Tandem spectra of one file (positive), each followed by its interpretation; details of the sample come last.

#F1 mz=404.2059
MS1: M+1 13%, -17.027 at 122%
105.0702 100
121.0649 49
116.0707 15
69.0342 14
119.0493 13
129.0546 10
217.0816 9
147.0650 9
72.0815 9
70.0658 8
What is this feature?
C22H30NO6+; most likely C22H26O6 as [M+NH4]+. No structure assigned. Elutes at 148 s. Energy setting: 30.
Fragment ions: 69.0342: C4H5O+; 105.0702: C8H9+; 119.0493: C8H7O+; 121.0649: C8H9O+; 129.0546: C6H9O3+; 147.0650: C6H11O4+
Chance of each structure for C22H26O6 [M+NH4]+: Cc1ccc(C2OC3COC(c4ccc(C)cc4)OC3C(C(O)CO)O2)cc1 0.47; Cc1ccc(C2OCC(C(O)C(O)C3COC(c4ccc(C)cc4)O3)O2)cc1 0.09; Cc1ccccc1C1OC2COC(c3ccccc3C)OC2C(C(O)CO)O1 0.04; Cc1ccc(C2OCC(C3OC(c4ccc(C)cc4)OC3C(O)CO)O2)cc1 0.03; not listed 0.37

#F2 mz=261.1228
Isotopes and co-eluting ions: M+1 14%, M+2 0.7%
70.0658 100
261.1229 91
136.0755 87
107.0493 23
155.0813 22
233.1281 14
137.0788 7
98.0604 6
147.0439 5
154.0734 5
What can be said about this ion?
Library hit: cyclo(tyrosyl-prolyl); C14H16N2O3; [M+H]+; O=C1C(Cc2ccc(O)cc2)N=C(O)C2CCCN12. Elutes at 166 s. Energy setting: 30.
Fragment ions: 70.0658: C4H8N+ pyrrolinium (proline/pyrrolidine immonium); 98.0604: C5H8NO+; 107.0493: C7H7O+ hydroxybenzyl; 136.0755: C8H10NO+ tyrosine immonium; 147.0439: C9H7O2+; 155.0813: C7H11N2O2+ (piece *C1N=C(O)C2CCCN2C1=O); 233.1281: C13H17N2O2+ (loss of CO); 261.1229: C14H17N2O3+ precursor

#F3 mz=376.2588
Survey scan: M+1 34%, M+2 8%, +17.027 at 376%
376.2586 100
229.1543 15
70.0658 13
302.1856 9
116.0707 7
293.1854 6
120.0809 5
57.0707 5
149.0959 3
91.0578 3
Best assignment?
Tentative composition C21H34N3O3+. Elutes at 124 s. Energy setting: 30.
Fragment ions: 57.0707: C4H9+; 70.0658: C4H8N+; 116.0707: C5H10NO2+; 120.0809: C8H10N+; 149.0959: C10H13O+; 229.1543: C11H21N2O3+; 293.1854: C16H25N2O3+ (loss of C5H9N); 302.1856: C17H24N3O2+ (loss of C4H10O); 376.2586: C21H34N3O3+ precursor

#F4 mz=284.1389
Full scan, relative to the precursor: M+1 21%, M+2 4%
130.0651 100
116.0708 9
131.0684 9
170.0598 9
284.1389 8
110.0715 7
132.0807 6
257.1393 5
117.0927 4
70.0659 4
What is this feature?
Level 3: C16H17N3O2 | [M+H]+ | cyclo(L-Trp-L-Pro) or isomer | O=C1NC(Cc2c[nH]c3ccccc23)C(=O)N2CCCC12. Elutes at 185 s. Energy setting: 30.
Fragment ions: 130.0651: C9H8N+; 132.0807: C9H10N+; 170.0598: C11H8NO+; 284.1389: C16H18N3O2+ precursor

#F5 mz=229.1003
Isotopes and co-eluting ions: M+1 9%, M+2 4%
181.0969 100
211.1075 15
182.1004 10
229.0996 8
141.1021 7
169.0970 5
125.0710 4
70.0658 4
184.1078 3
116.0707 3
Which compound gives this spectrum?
C10H17N2O2S+; most likely C10H16N2O2S as [M+H]+. No structure assigned. Elutes at 188 s. Energy setting: 30.
Fragment ions: 141.1021: C7H13N2O+ (loss of C3H4OS); 169.0970: C8H13N2O2+ (loss of C2H4S); 181.0969: C9H13N2O2+ (loss of CH4S); 229.0996: C10H17N2O2S+ precursor
Chance of each structure for C10H16N2O2S [M+H]+: cyclo(methionylpropyl), CSCCC1NC(=O)C2CCCN2C1=O 0.31; not listed 0.69

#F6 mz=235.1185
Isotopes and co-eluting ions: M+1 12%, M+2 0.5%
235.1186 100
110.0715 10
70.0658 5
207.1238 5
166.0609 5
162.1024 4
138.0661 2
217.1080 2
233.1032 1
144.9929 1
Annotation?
Putatively Cyclo(his-pro) (C11H14N4O2, [M+H]+): O=C1NC(Cc2cnc[nH]2)C(=O)N2CCCC12. Elutes at 167 s. Energy setting: 30.
Fragment ions: 70.0658: C4H8N+ pyrrolinium (proline/pyrrolidine immonium); 110.0715: C5H8N3+ histidine immonium; 138.0661: C6H8N3O+ (loss of C5H7NO); 162.1024: C9H12N3+ (loss of C2H3NO2); 166.0609: C7H8N3O2+ (loss of C4H7N); 207.1238: C10H15N4O+ (loss of CO); 217.1080: C11H13N4O+ (loss of H2O); 235.1186: C11H15N4O2+ precursor

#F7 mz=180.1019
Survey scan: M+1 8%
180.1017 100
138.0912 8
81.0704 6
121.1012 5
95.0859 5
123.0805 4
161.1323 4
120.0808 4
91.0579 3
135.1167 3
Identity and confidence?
Composition C10H14NO2+; not identified further. Elutes at 123 s. Energy setting: 30.
Fragment ions: 81.0704: C6H9+ (loss of C4H5NO2); 95.0859: C7H11+ (loss of C3H3NO2); 120.0808: C8H10N+ (loss of C2H4O2); 121.1012: C9H13+ (loss of CHNO2); 123.0805: C8H11O+ (loss of C2H3NO); 138.0912: C8H12NO+ (loss of C2H2O); 180.1017: C10H14NO2+ precursor

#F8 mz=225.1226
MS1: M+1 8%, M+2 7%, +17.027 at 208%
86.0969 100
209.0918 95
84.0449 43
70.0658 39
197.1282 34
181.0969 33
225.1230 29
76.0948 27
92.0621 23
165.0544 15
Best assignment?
Composition C11H17N2O3+; not identified further. Elutes at 161 s. Energy setting: 30.
Fragment ions: 70.0658: C4H8N+; 84.0449: C4H6NO+; 86.0969: C5H12N+; 92.0621: C7H8+•; 165.0544: C9H9O3+ (loss of C2H8N2); 181.0969: C9H13N2O2+ (loss of C2H4O); 197.1282: C10H17N2O2+ (loss of CO); 209.0918: C10H13N2O3+ (loss of CH4); 225.1230: C11H17N2O3+ precursor

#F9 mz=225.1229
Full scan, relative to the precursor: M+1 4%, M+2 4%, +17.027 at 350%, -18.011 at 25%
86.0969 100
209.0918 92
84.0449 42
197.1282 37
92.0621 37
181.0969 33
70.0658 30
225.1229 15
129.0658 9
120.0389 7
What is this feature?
Composition C11H17N2O3+; not identified further. Elutes at 172 s. Energy setting: 30.
Fragment ions: 70.0658: C4H8N+; 84.0449: C4H6NO+; 86.0969: C5H12N+; 92.0621: C7H8+•; 129.0658: C5H9N2O2+ (loss of C6H8O); 181.0969: C9H13N2O2+ (loss of C2H4O); 197.1282: C10H17N2O2+ (loss of CO); 209.0918: C10H13N2O3+ (loss of CH4); 225.1229: C11H17N2O3+ precursor

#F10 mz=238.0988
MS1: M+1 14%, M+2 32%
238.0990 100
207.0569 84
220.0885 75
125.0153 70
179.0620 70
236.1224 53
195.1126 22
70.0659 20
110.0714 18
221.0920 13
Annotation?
C13H16ClNO, seen as [M+H]+; assigned to Ketamine, CNC1(c2ccccc2Cl)CCCCC1=O. Elutes at 160 s. Energy setting: 30.
Fragment ions: 70.0659: C4H8N+; 125.0153: C7H6Cl+ chlorobenzyl; 179.0620: C11H12Cl+ (loss of C2H5NO); 207.0569: C12H12ClO+ (loss of CH5N); 220.0885: C13H15ClN+ (loss of H2O); 238.0990: C13H17ClNO+ precursor
Chance of each structure for C13H16ClNO [M+H]+: Ketamine, CNC1(c2ccccc2Cl)CCCCC1=O 0.95; not listed 0.05

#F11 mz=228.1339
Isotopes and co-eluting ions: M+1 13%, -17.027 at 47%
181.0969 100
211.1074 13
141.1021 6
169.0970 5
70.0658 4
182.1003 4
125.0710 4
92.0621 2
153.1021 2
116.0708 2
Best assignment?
C10H18N3O3+; most likely C10H14N2O3 as [M+NH4]+. No structure assigned. Elutes at 170 s. Energy setting: 30.
Fragment ions: 141.1021: C7H13N2O+ (loss of C3H5NO2); 169.0970: C8H13N2O2+ (loss of C2H5NO); 181.0969: C9H13N2O2+ (loss of CH5NO); 211.1074: C10H15N2O3+ (loss of NH3)

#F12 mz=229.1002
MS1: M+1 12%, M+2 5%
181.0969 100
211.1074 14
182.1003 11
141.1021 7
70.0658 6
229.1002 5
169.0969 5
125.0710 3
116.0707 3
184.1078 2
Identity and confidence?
Composition C10H17N2O2S+; not identified further. Elutes at 153 s. Energy setting: 30.
Fragment ions: 70.0658: C4H8N+; 141.1021: C7H13N2O+ (loss of C3H4OS); 169.0969: C8H13N2O2+ (loss of C2H4S); 181.0969: C9H13N2O2+ (loss of CH4S); 229.1002: C10H17N2O2S+ precursor

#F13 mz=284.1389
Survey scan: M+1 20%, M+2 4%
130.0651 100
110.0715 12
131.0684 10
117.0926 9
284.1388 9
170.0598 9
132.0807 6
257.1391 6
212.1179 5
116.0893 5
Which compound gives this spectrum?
Tentative: cyclo(L-Trp-L-Pro) (C16H17N3O2, [M+H]+), O=C1NC(Cc2c[nH]c3ccccc23)C(=O)N2CCCC12, or a close isomer. Elutes at 173 s. Energy setting: 30.
Fragment ions: 130.0651: C9H8N+; 132.0807: C9H10N+; 170.0598: C11H8NO+; 284.1388: C16H18N3O2+ precursor

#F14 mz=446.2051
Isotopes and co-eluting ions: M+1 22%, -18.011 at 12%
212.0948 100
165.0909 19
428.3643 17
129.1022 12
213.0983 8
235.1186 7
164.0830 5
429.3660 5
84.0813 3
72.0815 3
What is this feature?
Unknown. Elutes at 157 s. Energy setting: 30.

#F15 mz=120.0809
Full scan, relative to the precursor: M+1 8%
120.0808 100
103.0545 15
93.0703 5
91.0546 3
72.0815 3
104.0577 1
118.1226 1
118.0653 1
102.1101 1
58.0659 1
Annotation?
Composition C8H10N+; not identified further. May be an in-source fragment. Elutes at 166 s. Energy setting: 30.
Fragment ions: 91.0546: C7H7+ (loss of CH3N); 93.0703: C7H9+ (loss of HCN); 103.0545: C8H7+ (loss of NH3); 120.0808: C8H10N+ precursor

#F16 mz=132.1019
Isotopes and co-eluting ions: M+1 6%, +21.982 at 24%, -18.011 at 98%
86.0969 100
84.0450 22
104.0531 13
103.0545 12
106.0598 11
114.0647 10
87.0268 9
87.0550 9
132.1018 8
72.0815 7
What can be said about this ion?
Composition C6H14NO2+; not identified further. Likely class: Carboxylic acids and derivatives. Elutes at 171 s. Energy setting: 30.
Fragment ions: 72.0815: C4H10N+ (loss of C2H4O2); 84.0450: C4H6NO+ (loss of C2H8O); 86.0969: C5H12N+ (loss of CH2O2); 132.1018: C6H14NO2+ precursor
Chance of each structure for C6H13NO2 [M+H]+: Leucine, CC(C)CC(N)C(=O)O 0.07; Isoleucine, CCC(C)C(N)C(=O)O 0.03; not listed 0.90

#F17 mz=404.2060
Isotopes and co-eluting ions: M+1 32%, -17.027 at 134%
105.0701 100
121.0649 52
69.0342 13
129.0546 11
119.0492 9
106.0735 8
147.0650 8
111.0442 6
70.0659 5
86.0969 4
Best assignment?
C22H30NO6+; most likely C22H26O6 as [M+NH4]+. No structure assigned. Elutes at 125 s. Energy setting: 30.
Fragment ions: 69.0342: C4H5O+; 105.0701: C8H9+; 111.0442: C6H7O2+; 119.0492: C8H7O+; 121.0649: C8H9O+; 129.0546: C6H9O3+; 147.0650: C6H11O4+
Chance of each structure for C22H26O6 [M+NH4]+: Cc1ccc(C2OC3COC(c4ccc(C)cc4)OC3C(C(O)CO)O2)cc1 0.47; Cc1ccc(C2OCC(C(O)C(O)C3COC(c4ccc(C)cc4)O3)O2)cc1 0.09; Cc1ccccc1C1OC2COC(c3ccccc3C)OC2C(C(O)CO)O1 0.04; Cc1ccc(C2OCC(C3OC(c4ccc(C)cc4)OC3C(O)CO)O2)cc1 0.03; not listed 0.37

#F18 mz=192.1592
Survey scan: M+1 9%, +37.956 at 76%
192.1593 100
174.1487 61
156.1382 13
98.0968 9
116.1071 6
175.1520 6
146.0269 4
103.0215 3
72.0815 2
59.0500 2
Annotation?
Level 2: Triisopropanolamine | C9H21NO3 | [M+H]+ | CC(O)CN(CC(C)O)CC(C)O. Elutes at 153 s. Energy setting: 30.
Fragment ions: 59.0500: C3H7O+; 98.0968: C6H12N+ (loss of C3H10O3); 116.1071: C6H14NO+ (loss of C3H8O2); 156.1382: C9H18NO+ (loss of 2 H2O); 174.1487: C9H20NO2+ (loss of H2O); 192.1593: C9H22NO3+ precursor

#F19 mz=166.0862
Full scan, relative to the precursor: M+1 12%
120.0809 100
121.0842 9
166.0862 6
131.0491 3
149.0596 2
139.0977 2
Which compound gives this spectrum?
Level 2: Phenylalanine | C9H11NO2 | [M+H]+ | C(N)(Cc1ccccc1)C(=O)O. Elutes at 186 s. Energy setting: 30.
Fragment ions: 120.0809: C8H10N+ (loss of CH2O2); 131.0491: C9H7O+ (loss of H2O + NH3); 149.0596: C9H9O2+ (loss of NH3); 166.0862: C9H12NO2+ precursor

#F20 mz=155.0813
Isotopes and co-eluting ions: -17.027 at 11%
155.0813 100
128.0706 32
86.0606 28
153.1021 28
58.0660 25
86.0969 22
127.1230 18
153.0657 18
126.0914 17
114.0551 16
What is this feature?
Composition C7H11N2O2+; not identified further. Elutes at 146 s. Energy setting: 30.
Fragment ions: 58.0660: C3H8N+ (loss of C4H3NO2); 86.0606: C4H8NO+ (loss of C3H3NO); 114.0551: C5H8NO2+ (loss of C2H3N); 128.0706: C6H10NO2+ (loss of HCN); 155.0813: C7H11N2O2+ precursor

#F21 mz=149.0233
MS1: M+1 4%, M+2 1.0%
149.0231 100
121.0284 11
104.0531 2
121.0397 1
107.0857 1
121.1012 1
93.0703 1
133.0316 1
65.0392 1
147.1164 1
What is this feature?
Composition C8H5O3+; not identified further. Elutes at 128 s. Energy setting: 30.
Fragment ions: 65.0392: C5H5+ (loss of C3O3); 121.0284: C7H5O2+ (loss of CO); 149.0231: C8H5O3+ precursor

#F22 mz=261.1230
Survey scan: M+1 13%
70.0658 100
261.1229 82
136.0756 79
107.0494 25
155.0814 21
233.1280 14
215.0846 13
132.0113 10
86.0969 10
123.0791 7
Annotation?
[M+H]+ of C14H16N2O3: cyclo(tyrosyl-prolyl), O=C1NC(Cc2ccc(O)cc2)C(=O)N2CCCC12, or an isomer much like it. Likely class: Carboxylic acids and derivatives. Elutes at 143 s. Energy setting: 30.
Fragment ions: 70.0658: C4H8N+; 86.0969: C5H12N+; 107.0494: C7H7O+; 136.0756: C8H10NO+; 155.0814: C7H11N2O2+; 233.1280: C13H17N2O2+ (loss of CO); 261.1229: C14H17N2O3+ precursor
Chance of each structure for C14H16N2O3 [M+H]+: cyclo(tyrosyl-prolyl), O=C1NC(Cc2ccc(O)cc2)C(=O)N2CCCC12 0.95; not listed 0.05

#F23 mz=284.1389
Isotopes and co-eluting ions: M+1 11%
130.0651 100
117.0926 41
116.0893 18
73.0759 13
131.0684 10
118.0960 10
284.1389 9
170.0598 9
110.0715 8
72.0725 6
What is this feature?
[M+H]+ of C16H17N3O2: cyclo(L-Trp-L-Pro), O=C1NC(Cc2c[nH]c3ccccc23)C(=O)N2CCCC12, or an isomer much like it. Elutes at 162 s. Energy setting: 30.
Fragment ions: 73.0759: C3H9N2+; 110.0715: C5H8N3+; 130.0651: C9H8N+; 170.0598: C11H8NO+; 284.1389: C16H18N3O2+ precursor
Chance of each structure for C16H17N3O2 [M+H]+: cyclo(L-Trp-L-Pro), O=C1NC(Cc2c[nH]c3ccccc23)C(=O)N2CCCC12 0.97; not listed 0.03

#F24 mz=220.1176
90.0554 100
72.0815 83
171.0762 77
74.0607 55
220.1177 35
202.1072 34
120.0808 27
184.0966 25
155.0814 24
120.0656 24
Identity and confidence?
C9H18NO5+; most likely C9H17NO5 as [M+H]+. No structure assigned. Elutes at 157 s. Energy setting: 30.
Fragment ions: 72.0815: C4H10N+; 74.0607: C3H8NO+; 90.0554: C3H8NO2+; 120.0656: C4H10NO3+; 120.0808: C8H10N+; 184.0966: C9H14NO3+ (loss of 2 H2O); 202.1072: C9H16NO4+ (loss of H2O); 220.1177: C9H18NO5+ precursor
Chance of each structure for C9H17NO5 [M+H]+: CC(C)C(O)C(=O)NC(C(=O)O)C(C)O (in silico) 0.07; pantothenic acid, CC(C)(CO)C(O)C(=O)NCCC(=O)O 0.06; CC(C)C(NC(=O)C(O)C(C)O)C(=O)O (in silico) 0.05; not listed 0.82

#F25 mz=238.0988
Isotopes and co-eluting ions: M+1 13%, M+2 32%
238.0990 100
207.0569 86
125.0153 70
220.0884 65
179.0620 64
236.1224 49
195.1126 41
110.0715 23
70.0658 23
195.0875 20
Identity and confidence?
C13H16ClNO, seen as [M+H]+; assigned to Ketamine, CNC1(c2ccccc2Cl)CCCCC1=O. Elutes at 183 s. Energy setting: 30.
Fragment ions: 70.0658: C4H8N+; 125.0153: C7H6Cl+ chlorobenzyl; 179.0620: C11H12Cl+ (loss of C2H5NO); 207.0569: C12H12ClO+ (loss of CH5N); 220.0884: C13H15ClN+ (loss of H2O); 238.0990: C13H17ClNO+ precursor
Chance of each structure for C13H16ClNO [M+H]+: Ketamine, CNC1(c2ccccc2Cl)CCCCC1=O 0.94; not listed 0.06

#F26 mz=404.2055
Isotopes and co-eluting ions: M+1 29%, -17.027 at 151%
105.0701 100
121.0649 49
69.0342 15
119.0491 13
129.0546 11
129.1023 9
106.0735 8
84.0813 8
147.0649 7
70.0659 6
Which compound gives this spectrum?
C22H30NO6+; most likely C22H26O6 as [M+NH4]+. No structure assigned. Elutes at 167 s. Energy setting: 30.
Fragment ions: 69.0342: C4H5O+; 105.0701: C8H9+; 119.0491: C8H7O+; 121.0649: C8H9O+; 129.0546: C6H9O3+; 147.0649: C6H11O4+
Chance of each structure for C22H26O6 [M+NH4]+: Cc1ccc(C2OC3COC(c4ccc(C)cc4)OC3C(C(O)CO)O2)cc1 0.47; Cc1ccc(C2OCC(C(O)C(O)C3COC(c4ccc(C)cc4)O3)O2)cc1 0.09; Cc1ccccc1C1OC2COC(c3ccccc3C)OC2C(C(O)CO)O1 0.04; Cc1ccc(C2OCC(C3OC(c4ccc(C)cc4)OC3C(O)CO)O2)cc1 0.03; not listed 0.37

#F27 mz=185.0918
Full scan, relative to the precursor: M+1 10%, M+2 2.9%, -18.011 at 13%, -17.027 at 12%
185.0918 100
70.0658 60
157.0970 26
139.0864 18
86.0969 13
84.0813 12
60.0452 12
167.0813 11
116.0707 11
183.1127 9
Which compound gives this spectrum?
Composition C8H13N2O3+; not identified further. Elutes at 152 s. Energy setting: 30.
Fragment ions: 60.0452: C2H6NO+; 70.0658: C4H8N+; 84.0813: C5H10N+; 86.0969: C5H12N+ (loss of C3HNO3); 116.0707: C5H10NO2+ (loss of C3H3NO); 139.0864: C7H11N2O+ (loss of CH2O2); 157.0970: C7H13N2O2+ (loss of CO); 167.0813: C8H11N2O2+ (loss of H2O); 185.0918: C8H13N2O3+ precursor
Chance of each structure for C8H12N2O3 [M+H]+: O=C1NC(CO)C(=O)N2CCCC12 0.33; not listed 0.67

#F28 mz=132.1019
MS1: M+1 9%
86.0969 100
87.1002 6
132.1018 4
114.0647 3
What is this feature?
C6H14NO2+; most likely C6H13NO2 as [M+H]+. No structure assigned. Elutes at 182 s. Energy setting: 30.
Fragment ions: 86.0969: C5H12N+ (loss of CH2O2); 132.1018: C6H14NO2+ precursor
Chance of each structure for C6H13NO2 [M+H]+: Leucine, CC(C)CC(N)C(=O)O 0.38; Isoleucine, CCC(C)C(N)C(=O)O 0.09; not listed 0.53

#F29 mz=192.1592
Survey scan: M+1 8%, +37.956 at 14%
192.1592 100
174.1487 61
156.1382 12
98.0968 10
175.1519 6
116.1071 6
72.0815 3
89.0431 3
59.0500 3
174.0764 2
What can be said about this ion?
Tentative: Triisopropanolamine (C9H21NO3, [M+H]+), C(C(C)O)N(CC(C)O)CC(C)O, or a close isomer. Elutes at 165 s. Energy setting: 30.
Fragment ions: 59.0500: C3H7O+; 98.0968: C6H12N+ (loss of C3H10O3); 116.1071: C6H14NO+ (loss of C3H8O2); 156.1382: C9H18NO+ (loss of 2 H2O); 174.1487: C9H20NO2+ (loss of H2O); 192.1592: C9H22NO3+ precursor

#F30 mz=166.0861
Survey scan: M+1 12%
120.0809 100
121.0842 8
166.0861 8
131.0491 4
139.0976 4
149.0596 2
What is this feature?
Phenylalanine, C9H11NO2, [M+H]+, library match (level 2). SMILES NC(Cc1ccccc1)C(=O)O. Elutes at 163 s. Energy setting: 30.
Fragment ions: 120.0809: C8H10N+ (loss of CH2O2); 131.0491: C9H7O+ (loss of H2O + NH3); 149.0596: C9H9O2+ (loss of NH3); 166.0861: C9H12NO2+ precursor

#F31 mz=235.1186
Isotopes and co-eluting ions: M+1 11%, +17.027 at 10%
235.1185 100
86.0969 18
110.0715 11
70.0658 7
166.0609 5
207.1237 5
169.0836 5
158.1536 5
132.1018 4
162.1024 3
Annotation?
Composition C11H15N4O2+; not identified further. Likely class: Carboxylic acids and derivatives. Elutes at 145 s. Energy setting: 30.
Fragment ions: 70.0658: C4H8N+; 86.0969: C5H12N+; 110.0715: C5H8N3+; 162.1024: C9H12N3+ (loss of C2H3NO2); 166.0609: C7H8N3O2+ (loss of C4H7N); 207.1237: C10H15N4O+ (loss of CO); 235.1185: C11H15N4O2+ precursor

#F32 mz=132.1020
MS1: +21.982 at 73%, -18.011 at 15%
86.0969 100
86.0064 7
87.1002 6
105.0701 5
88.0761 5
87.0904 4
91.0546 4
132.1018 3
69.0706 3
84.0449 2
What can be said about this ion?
C6H14NO2+; most likely C6H13NO2 as [M+H]+. No structure assigned. Elutes at 127 s. Energy setting: 30.
Fragment ions: 86.0969: C5H12N+ (loss of CH2O2); 88.0761: C4H10NO+ (loss of C2H4O); 132.1018: C6H14NO2+ precursor
Chance of each structure for C6H13NO2 [M+H]+: Leucine, CC(C)CC(N)C(=O)O 0.15; Isoleucine, CCC(C)C(N)C(=O)O 0.05; not listed 0.80

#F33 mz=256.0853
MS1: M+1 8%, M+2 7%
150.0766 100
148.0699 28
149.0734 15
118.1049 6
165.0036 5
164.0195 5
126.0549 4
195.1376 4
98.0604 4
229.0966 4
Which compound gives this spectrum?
Not annotated. Elutes at 135 s. Energy setting: 30.

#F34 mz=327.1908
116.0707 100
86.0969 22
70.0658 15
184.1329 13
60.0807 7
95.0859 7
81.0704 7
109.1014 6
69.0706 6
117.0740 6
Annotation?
C16H27N2O5+; most likely C16H26N2O5 as [M+H]+. No structure assigned. Elutes at 119 s. Energy setting: 30.
Fragment ions: 60.0807: C3H10N+; 69.0706: C5H9+; 70.0658: C4H8N+; 81.0704: C6H9+; 86.0969: C5H12N+; 95.0859: C7H11+; 109.1014: C8H13+; 116.0707: C5H10NO2+; 184.1329: C10H18NO2+

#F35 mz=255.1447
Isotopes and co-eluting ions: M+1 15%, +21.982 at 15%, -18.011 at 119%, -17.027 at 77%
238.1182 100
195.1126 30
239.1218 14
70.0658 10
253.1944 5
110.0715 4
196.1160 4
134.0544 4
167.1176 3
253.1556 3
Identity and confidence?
C11H19N4O3+; most likely C11H18N4O3 as [M+H]+. No structure assigned. Elutes at 156 s. Energy setting: 30.
Fragment ions: 70.0658: C4H8N+; 110.0715: C5H8N3+; 195.1126: C10H15N2O2+ (loss of CH4N2O); 238.1182: C11H16N3O3+ (loss of NH3)
Chance of each structure for C11H18N4O3 [M+H]+: NC(=O)NCCCC1NC(=O)C2CCCN2C1=O (in silico) 0.22; not listed 0.78

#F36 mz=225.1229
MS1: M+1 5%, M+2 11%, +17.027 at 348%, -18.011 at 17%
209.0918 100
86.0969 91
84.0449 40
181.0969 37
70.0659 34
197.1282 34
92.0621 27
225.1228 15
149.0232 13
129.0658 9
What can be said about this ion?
Composition C11H17N2O3+; not identified further. Elutes at 184 s. Energy setting: 30.
Fragment ions: 70.0659: C4H8N+; 84.0449: C4H6NO+; 86.0969: C5H12N+; 92.0621: C7H8+•; 129.0658: C5H9N2O2+ (loss of C6H8O); 181.0969: C9H13N2O2+ (loss of C2H4O); 197.1282: C10H17N2O2+ (loss of CO); 209.0918: C10H13N2O3+ (loss of CH4); 225.1228: C11H17N2O3+ precursor

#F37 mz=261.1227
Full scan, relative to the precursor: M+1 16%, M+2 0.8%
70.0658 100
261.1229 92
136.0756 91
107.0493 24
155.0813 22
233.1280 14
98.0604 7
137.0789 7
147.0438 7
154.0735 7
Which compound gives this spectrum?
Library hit: cyclo(tyrosyl-prolyl); C14H16N2O3; [M+H]+; O=C1C(Cc2ccc(O)cc2)N=C(O)C2CCCN12. Elutes at 177 s. Energy setting: 30.
Fragment ions: 70.0658: C4H8N+ pyrrolinium (proline/pyrrolidine immonium); 98.0604: C5H8NO+; 107.0493: C7H7O+ hydroxybenzyl; 136.0756: C8H10NO+ tyrosine immonium; 147.0438: C9H7O2+; 155.0813: C7H11N2O2+ (piece *C1N=C(O)C2CCCN2C1=O); 233.1280: C13H17N2O2+ (loss of CO); 261.1229: C14H17N2O3+ precursor

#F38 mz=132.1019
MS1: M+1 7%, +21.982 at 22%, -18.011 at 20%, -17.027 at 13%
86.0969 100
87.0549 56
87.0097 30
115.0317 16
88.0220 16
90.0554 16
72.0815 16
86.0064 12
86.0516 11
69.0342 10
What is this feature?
Composition C6H14NO2+; not identified further. Elutes at 145 s. Energy setting: 30.
Fragment ions: 69.0342: C4H5O+ (loss of C2H9NO); 72.0815: C4H10N+ (loss of C2H4O2); 86.0969: C5H12N+ (loss of CH2O2); 90.0554: C3H8NO2+ (loss of C3H6)

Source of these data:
Sample origin: Mus musculus gut microbiota
MS platform: Thermo Q Exactive Orbitrap
This injection: treatment: 13C-inulin; dose: 4 g/L; time: 24 h; material: culture medium of fecal microbiota; method: HILIC positive mode; chromatography: HILIC; SeQuant ZIC-HILIC (150 x 2.1mm, 5um)
Dataset: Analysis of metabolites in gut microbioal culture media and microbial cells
